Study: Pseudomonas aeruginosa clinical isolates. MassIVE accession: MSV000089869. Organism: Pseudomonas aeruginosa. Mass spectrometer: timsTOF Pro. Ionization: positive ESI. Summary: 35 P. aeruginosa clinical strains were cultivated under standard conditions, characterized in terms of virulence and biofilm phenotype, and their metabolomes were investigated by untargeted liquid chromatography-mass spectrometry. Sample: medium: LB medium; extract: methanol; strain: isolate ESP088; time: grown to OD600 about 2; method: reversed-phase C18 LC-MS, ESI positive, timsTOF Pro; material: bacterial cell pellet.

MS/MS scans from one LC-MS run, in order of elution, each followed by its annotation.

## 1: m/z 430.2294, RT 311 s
283.0932   42 [C12H15N2O6+] | 228.1346   75 [C10H18N3O3+] | 211.1084   53 [C10H15N2O3+] | 204.1062   102 | 203.1028   999 [C8H15N2O4+] |
200.1393   46 [C9H18N3O2+] | 187.1435   60 [C9H19N2O2+] | 183.1128   44 [C9H15N2O2+] | 129.1024   134 [C6H13N2O+] | 102.0554   43 [C4H8NO2+] |
87.0999   39 | 87.0554   38 | 86.0960   789 [C5H12N+] | 84.0804   121 [C5H10N+] | 84.0438   108 [C4H6NO+] |
74.0597   45 [C3H8NO+] | 70.0648   536 [C4H8N+] | 69.0691   52 [C5H9+]
Which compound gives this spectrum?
Ion C18H32N5O7+, likely [M+H]+ of C18H31N5O7; structure open. Estimated probability 0.98.
Chance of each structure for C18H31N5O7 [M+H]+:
  CCC(C)C(N)C(=O)NC(CC(N)=O)C(=O)N1CCCC1C(=O)NC(CO)C(=O)O (in silico) (0.14)
  something else (0.86)

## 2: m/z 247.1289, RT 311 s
201.1234   102 [C9H17N2O3+] | 181.0606   412 [C8H9N2O3+] | 156.0763   68 | 155.1176   99 [C8H15N2O+] | 153.0661   61 [C7H9N2O2+] |
139.0498   200 | 132.1019   192 [C6H14NO2+] | 111.0567   79 | 88.0392   95 [C3H6NO2+] | 86.0960   999 [C5H12N+] |
84.0808   75 [C5H10N+] | 84.0440   190 [C4H6NO+] | 74.0226   276 | 70.0647   111 [C4H8N+] | 70.0275   215 |
69.0692   108 [C5H9+] | 61.0103   89 | 56.0490   75 [C3H6N+]
Best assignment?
Ion C10H19N2O5+, likely [M+H]+ of C10H18N2O5; structure open. Estimated probability 0.99.

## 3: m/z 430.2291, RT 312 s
283.0919   45 [C12H15N2O6+] | 228.1341   99 [C10H18N3O3+] | 213.0869   34 | 211.1086   46 [C10H15N2O3+] | 204.1058   71 |
203.1028   999 [C8H15N2O4+] | 200.1390   58 [C9H18N3O2+] | 187.1435   35 | 183.1132   60 [C9H15N2O2+] | 129.1027   109 [C6H13N2O+] |
102.0553   56 [C4H8NO2+] | 87.0990   32 | 86.0960   724 [C5H12N+] | 84.0802   114 [C5H10N+] | 84.0441   71 [C4H6NO+] |
74.0595   37 | 70.0647   534 [C4H8N+] | 69.0693   52 [C5H9+]
What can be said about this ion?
Ion C18H32N5O7+, likely [M+H]+ of C18H31N5O7; structure open. Likely class: Polypeptides. Estimated probability 0.98.
Chance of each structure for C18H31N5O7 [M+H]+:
  CCC(C)C(N)C(=O)NC(CC(N)=O)C(=O)N1CCCC1C(=O)NC(CO)C(=O)O (in silico) (0.14)
  something else (0.86)
